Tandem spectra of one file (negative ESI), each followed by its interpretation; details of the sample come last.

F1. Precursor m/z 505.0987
strong (>30%): 271.025 300.027 [C15H8O7-•] 301.035 505.098 [precursor]
medium (5-30%): 59.012 151.003 243.030 [C13H7O5-] 255.030 272.029
weak (<5%): 107.013 108.021 163.003 178.998 226.027 227.034 [C13H7O4-] 254.021 302.039 463.089
ID: Quercetin-3-O-glucosyl-6''-acetate, C23H22O13, [M-H]-, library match (level 2). SMILES CC(=O)OCC1OC(Oc2c(-c3ccc(O)c(O)c3)oc3cc(O)cc(O)c3c2=O)C(O)C(O)C1O No standard was run, so an isomer is possible. Energy setting: 27.5.

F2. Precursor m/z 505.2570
strong (>30%): 152.995 277.217 [C18H29O2-] 505.257 [precursor]
medium (5-30%): 78.958 227.033 [C6H12O7P-] 278.221
weak (<5%): 59.012 96.968 245.042
ID: Lipid: LPG 18:3 (C24H43O9P, [M-H]-). Energy setting: 27.5.

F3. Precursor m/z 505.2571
strong (>30%): 277.217 [C18H29O2-]
medium (5-30%): 78.958 152.995 278.220 505.257 [precursor]
weak (<5%): 227.032 245.042
ID: Fragments are those of a lysophosphatidylglycerol. Mass fits LPG 18:3, C24H43O9P, as [M-H]-. Double-bond position and branching are not determined. Energy setting: 27.5.

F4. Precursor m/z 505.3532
strong (>30%): 447.311 [C27H43O5- (C3H6O lost)]
medium (5-30%): 59.011 73.027 97.063 373.274 [C24H37O3-] 387.290 [C25H39O3-] 399.290 [C26H39O3-] 448.314 505.354 [precursor]
weak (<5%): 61.986 71.011 355.264 369.279 411.290 417.301 429.301
ID: C30H49O6-; most likely C30H50O6 as [M-H]-. No structure assigned. (p = 0.99). Energy setting: 27.5.

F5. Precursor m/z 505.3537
strong (>30%): 447.311 [C27H43O5- (C3H6O lost)] 505.354 [precursor]
medium (5-30%): 59.012 73.028 97.065 198.092 373.275 [C24H37O3-] 387.291 [C25H39O3-] 399.290 [C26H39O3-] 417.301 [C26H41O4- (C4H8O2 lost)] 448.314
weak (<5%): 71.013 199.095 411.290 [C27H39O3- (C3H10O3 lost)] 429.302
ID: C30H49O6-; most likely C30H50O6 as [M-H]-. No structure assigned. (p = 0.99). Energy setting: 27.5.

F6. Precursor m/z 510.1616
strong (>30%): 103.039 146.024 164.034 265.093 [C9H12F3N4O2-] 510.160 [precursor]
medium (5-30%): 59.013 71.012 85.028 89.023 93.033 [C4H3N3-•] 101.023 108.021 [C4H2N3O-] 121.028 135.044 137.024 200.071 217.086 [C6H10FN6O2-] 226.050
ID: Formula only (level 4): C23H20F3N9O2, [M-H]-. Energy setting: 27.5.

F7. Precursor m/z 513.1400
strong (>30%): 351.087 [C20H15O6-]
medium (5-30%): 59.012 149.060 173.060 217.050 [C12H9O4-] 323.092 [C19H15O5-] 350.079 352.092
weak (<5%): 71.013 108.021 123.044 131.049 160.039 189.055 267.028 307.097
ID: C26H25O11-; most likely C26H26O11 as [M-H]-. No structure assigned. (p = 0.97). Energy setting: 27.5.

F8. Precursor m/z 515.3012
strong (>30%): 201.055 [C12H9O3-] 395.223 [C25H31O4-] 483.275 [C29H39O6- (CH4O lost)]
medium (5-30%): 87.044 173.060 174.031 175.039 175.112 206.021 245.081 [C14H13O4-] 259.097 [C15H15O4-] 396.227 515.301 [precursor]
weak (<5%): 161.060 202.058 227.071 347.150 484.280
ID: Composition C30H43O7-; not identified further. (p = 0.96). Energy setting: 27.5.

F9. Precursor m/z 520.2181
strong (>30%): 520.218 [precursor]
medium (5-30%): 59.012 71.012 73.028 101.023 229.159 [C16H21O-] 280.134 [C18H18NO2-] 282.150 [C18H20NO2-] 298.145 [C18H20NO3-] 300.160 [C18H22NO3-] 475.197 [C25H31O9- (CH3NO lost)] 502.208 [C26H32NO9- (H2O lost)]
weak (<5%): 106.041 134.036 199.062 227.144 [C16H19O-] 273.150 [C17H21O3-] 478.208 [C24H32NO9- (C2H2O lost)]
ID: C26H34NO10-; most likely C26H35NO10 as [M-H]-. No structure assigned. (p = 0.99). Energy setting: 27.5.

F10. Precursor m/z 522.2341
strong (>30%): 504.224 [C25H29F3N5O3- (H2O lost)] 522.235 [precursor]
medium (5-30%): 59.012 71.012 73.028 101.023 106.041 [C5H4N3-] 175.112 247.170 [C16H23O2-] 477.212 [C24H28F3N4O3- (CH3NO lost)]
weak (<5%): 61.987 85.028 87.008 229.159 [C16H21O-] 409.222 435.202 462.212 [C23H27F3N5O2- (C2H4O2 lost)] 505.226
ID: The ion is best explained as C25H31F3N5O4-. Energy setting: 27.5.

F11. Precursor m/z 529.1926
strong (>30%): 149.023 164.047 206.058 221.081 [C12H13O4-] 223.061 [C11H11O5-] 265.071 [C13H13O6-] 529.191 [precursor]
medium (5-30%): 59.012 71.013 163.039 190.026 [C10H6O4-•] 191.034 205.050 237.076 250.048 [C12H10O6-•] 295.082 [C14H15O7-] 323.135 [C13H23O9-] 325.092 [C15H17O8-]
ID: C24H33O13-; most likely C24H34O13 as [M-H]-. No structure assigned. (p = 0.99). Energy setting: 27.5.

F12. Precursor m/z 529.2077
strong (>30%): 59.013 67.018 485.218 [C27H33O8- (CO2 lost)]
medium (5-30%): 68.997 83.013 85.028 111.008 355.191 [C22H27O4-] 399.217 [C24H31O5-] 415.214 [C24H31O6-] 441.228 [C26H33O6- (C2O4 lost)] 443.207 [C25H31O7- (C3H2O3 lost)] 486.221 529.205 [precursor]
weak (<5%): 137.060 331.191 381.208 [C24H29O4-] 457.224
ID: C28H33O10-; most likely C28H34O10 as [M-H]-. No structure assigned. (p = 0.99). Energy setting: 27.5.

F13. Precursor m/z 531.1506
strong (>30%): 268.037 [C15H8O5-•] 531.151 [precursor]
medium (5-30%): 59.013 137.023 240.042 269.044 296.033 297.040 [C16H9O6-]
weak (<5%): 71.013 93.033 107.013 117.034 151.003 177.018 211.040 239.034
ID: C26H27O12-; most likely C26H28O12 as [M-H]-. No structure assigned. (p = 0.99). Energy setting: 27.5.

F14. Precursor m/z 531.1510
strong (>30%): 351.087 [C20H15O6-] 531.150 [precursor]
medium (5-30%): 59.013 71.013 117.033 189.055 [C11H9O3-] 269.045 [C15H9O5-] 281.046 [C16H9O5-] 295.024 297.040 [C16H9O6-] 307.060 323.093 [C19H15O5-] 335.056 [C19H11O6-] 350.080 [C20H14O6-•] 369.098 [C20H17O7-]
weak (<5%): 101.023 177.018 308.032
ID: Composition C26H27O12-; not identified further. (p = 0.94). Energy setting: 27.5.

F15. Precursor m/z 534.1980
strong (>30%): 59.012 489.176 [C25H29O10- (CH3NO lost)]
medium (5-30%): 61.987 71.013 72.992 73.028 85.028 101.023 121.028 287.129 [C17H19O4-] 303.125 [C17H19O5-] 313.144 [C19H21O4-] 357.134 [C20H21O6-] 429.154 447.165 490.179 516.185
weak (<5%): 507.189 [C25H31O11- (HCN lost)]
ID: Composition C26H32NO11-; not identified further. (p = 0.93). Energy setting: 27.5.

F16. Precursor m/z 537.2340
strong (>30%): 220.110 [C13H16O3-•] 264.100 [C14H16O5-•] 333.171 [C19H25O5-]
medium (5-30%): 59.012 135.044 149.060 150.068 205.086 334.174 537.232 [precursor]
weak (<5%): 177.055 221.115 245.081 261.149 265.106 495.220
ID: C27H37O11-; most likely C27H38O11 as [M-H]-. No structure assigned. (p = 0.99). Energy setting: 27.5.

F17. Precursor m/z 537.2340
strong (>30%): 220.110 [C13H16O3-•] 264.100 [C14H16O5-•] 333.171 [C19H25O5-]
medium (5-30%): 59.012 135.044 149.060 150.068 205.086 334.174 537.232 [precursor]
weak (<5%): 177.055 221.115 245.081 261.149 265.106 495.220
ID: C27H37O11-; most likely C27H38O11 as [M-H]-. No structure assigned. (p = 0.99). Energy setting: 27.5.

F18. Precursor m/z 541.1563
strong (>30%): 176.047 191.071 235.061 [C12H11O5-]
medium (5-30%): 57.033 161.023 217.050 [C12H9O4-] 236.064 397.114 [C18H21O10-] 439.124 [C20H23O11-]
weak (<5%): 59.013 71.013 101.023 121.028 190.027 201.019 277.071 [C14H13O6-] 398.115
ID: C24H29O14-; most likely C24H30O14 as [M-H]-. No structure assigned. (p = 0.92). Energy setting: 27.5.

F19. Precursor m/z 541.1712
strong (>30%): 119.049 217.050 [C12H9O4-] 337.108 [C20H17O5-]
medium (5-30%): 59.013 93.033 107.049 131.049 149.060 173.060 338.110 541.171 [precursor]
weak (<5%): 61.987 65.002 71.013 129.070 175.039 218.053 231.066
ID: C28H29O11-; most likely C28H30O11 as [M-H]-. No structure assigned. (p = 1.00). Energy setting: 27.5.

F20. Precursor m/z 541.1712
strong (>30%): 119.049 217.050 [C12H9O4-] 337.108 [C20H17O5-]
medium (5-30%): 131.049 149.060 173.060 338.111 541.172 [precursor]
weak (<5%): 65.002 93.033 107.049 129.070 175.040 218.053 231.066
ID: C28H29O11-; most likely C28H30O11 as [M-H]-. No structure assigned. (p = 1.00). Energy setting: 27.5.

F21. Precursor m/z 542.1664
strong (>30%): 322.072 [C18H12NO5-] 323.079 [C18H13NO5-•] 338.103 [C19H16NO5-] 542.167 [precursor]
medium (5-30%): 59.012 101.060 280.025 282.041 [C15H8NO5-] 308.056 [C17H10NO5-] 339.106
weak (<5%): 61.987 67.018 280.061 294.041 294.077 306.077 324.082 337.096
ID: C27H28NO11-; most likely C27H29NO11 as [M-H]-. No structure assigned. (p = 0.90). Energy setting: 27.5.

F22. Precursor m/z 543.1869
strong (>30%): 119.049 219.066 [C12H11O4-] 339.123 [C20H19O5-] 543.187 [precursor]
medium (5-30%): 133.065 151.075 175.076 176.011 340.127
weak (<5%): 59.012 65.002 93.033 109.065 220.069 233.082 245.082 [C14H13O4-]
ID: C28H31O11-; most likely C28H32O11 as [M-H]-. No structure assigned. (p = 1.00). Energy setting: 27.5.

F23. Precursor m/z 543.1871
strong (>30%): 119.049 219.066 [C12H11O4-] 339.123 [C20H19O5-] 543.187 [precursor]
medium (5-30%): 59.012 93.033 133.065 151.075 175.076 176.011 340.126
weak (<5%): 65.002 [C4HO-] 71.012 80.964 109.065 191.070 233.081 245.082 [C14H13O4-]
ID: C28H31O11-; most likely C28H32O11 as [M-H]-. No structure assigned. Class: Flavonoids. (p = 1.00). Energy setting: 27.5.

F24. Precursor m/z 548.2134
strong (>30%): 59.012 61.987 201.019 300.160 [C18H22NO3-]
medium (5-30%): 71.012 72.992 85.028 101.023 173.024 175.039 187.039 227.071 245.082 [C14H13O4-] 282.149 [C18H20NO2-] 301.162 326.012 343.285 506.340
ID: Composition C27H34NO11-; not identified further. (p = 0.96). Energy setting: 27.5.

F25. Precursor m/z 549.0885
strong (>30%): 271.025 300.027 [C15H8O7-•] 301.034 505.098 [C23H21O13- (CO2 lost)]
medium (5-30%): 59.013 108.020 151.003 152.011 178.998 243.029 [C13H7O5-] 255.030 315.072 [C13H15O9-] 316.075 506.101
weak (<5%): 109.029 [C6H5O2-] 153.018 272.029 463.088 [C21H19O12- (C3H2O3 lost)]
ID: C24H21O15-; most likely C24H22O15 as [M-H]-. No structure assigned. (p = 0.98). Energy setting: 27.5.
Chance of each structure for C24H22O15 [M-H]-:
- 0.30 Quercetin 3-O-malonylglucoside, O=C(O)CC(=O)OCC1OC(Oc2c(-c3ccc(O)c(O)c3)oc3cc(O)cc(O)c3c2=O)C(O)C(O)C1O
- 0.08 O=C(O)CC(=O)OC1C(Oc2c(-c3ccc(O)c(O)c3)oc3cc(O)cc(O)c3c2=O)OC(CO)C(O)C1O
- 0.06 O=C(O)CC(=O)OC1C(O)C(CO)OC(Oc2c(-c3ccc(O)c(O)c3)oc3cc(O)cc(O)c3c2=O)C1O
- 0.56 other

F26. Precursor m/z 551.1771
strong (>30%): 59.012 507.187 [C25H31O11- (CO2 lost)]
medium (5-30%): 71.013 101.023 203.035 [C11H7O4-] 259.133 [C16H19O3-] 287.129 [C17H19O4-] 465.177 [C23H29O10- (C3H2O3 lost)] 508.190
weak (<5%): 73.028 85.028 113.023 121.029 159.044 241.123 243.139 269.119 329.139
ID: Composition C26H31O13-; not identified further. (p = 0.93). Energy setting: 27.5.

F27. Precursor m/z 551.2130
strong (>30%): 303.160 [C18H23O4-]
medium (5-30%): 59.012 179.034 191.034 [C10H7O4-] 259.170 [C17H23O2-] 261.149 304.163 507.217
weak (<5%): 61.987 70.909 83.013 166.026 171.101 192.042 241.180
ID: C27H35O12-; most likely C27H36O12 as [M-H]-. No structure assigned. (p = 0.99). Energy setting: 27.5.

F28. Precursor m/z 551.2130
strong (>30%): 303.160 [C18H23O4-]
medium (5-30%): 59.012 166.026 179.034 259.170 [C17H23O2-] 304.164 327.159 345.170 507.222
weak (<5%): 61.987 81.033 83.013 123.044 171.101 191.034 233.081 508.228
ID: C27H35O12-; most likely C27H36O12 as [M-H]-. No structure assigned. (p = 0.99). Energy setting: 27.5.

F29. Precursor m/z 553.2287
strong (>30%): 349.165 [C19H25O6-]
medium (5-30%): 59.012 71.013 87.044 101.023 149.060 175.076 177.091 220.110 231.102 [C14H15O3-] 247.134 [C15H19O3-] 305.175 331.154 350.168 493.208 [C25H33O10- (C2H4O2 lost)] 553.231 [precursor]
weak (<5%): 85.028 113.023
ID: Composition C27H37O12-; not identified further. (p = 0.99). Energy setting: 27.5.

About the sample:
Study organism: Citrus trifoliata
Mass spectrometer: Q Exactive
Study: Reference metabolome of Citrus trifoliata, several tissues, redundant spectra removed
